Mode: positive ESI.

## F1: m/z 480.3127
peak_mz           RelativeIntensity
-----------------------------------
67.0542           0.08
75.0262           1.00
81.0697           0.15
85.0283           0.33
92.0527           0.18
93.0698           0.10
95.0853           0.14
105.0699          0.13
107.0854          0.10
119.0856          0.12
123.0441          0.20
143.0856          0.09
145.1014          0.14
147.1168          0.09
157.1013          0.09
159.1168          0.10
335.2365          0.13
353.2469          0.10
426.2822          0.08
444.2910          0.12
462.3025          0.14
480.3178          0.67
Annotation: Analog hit: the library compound | CSCCNC1CCC2(C)C(C1)CC(O)C1C2CC(O)C2(C)C(C(C)CCC(=O)O)CCC12 | [M+H]+ | delta -2.0157 | -H2. So [M+H]+ of C27H45NO4S. The formula is firmer than the structure. Observed at 353 s.
Assigned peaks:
  m/z 67.0542 C5H7+
  m/z 75.0262 C3H7S+
  m/z 81.0697 C6H9+
  m/z 92.0527 C3H10NS+
  m/z 93.0698 C7H9+
  m/z 95.0853 C7H11+
  m/z 105.0699 C8H9+
  m/z 107.0854 C8H11+
  m/z 119.0856 C9H11+
  m/z 143.0856 C11H11+
  m/z 145.1014 C11H13+
  m/z 147.1168 C11H15+
  m/z 157.1013 C12H13+
  m/z 159.1168 C12H15+
  m/z 335.2365 C24H31O+ loss of C3H15NO3S
  m/z 353.2469 C24H33O2+ loss of C3H13NO2S
  m/z 462.3025 C27H44NO3S+ loss of H2O
  m/z 480.3178 precursor

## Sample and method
Species: Mus musculus
MS platform: Q Exactive
Preparation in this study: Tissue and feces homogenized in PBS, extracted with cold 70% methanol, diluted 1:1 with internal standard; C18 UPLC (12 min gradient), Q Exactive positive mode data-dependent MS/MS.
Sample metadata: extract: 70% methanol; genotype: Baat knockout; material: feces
Data set: BAAT knockout mouse metabolome
Keywords: Mouse, bile acid, BAAT
Repository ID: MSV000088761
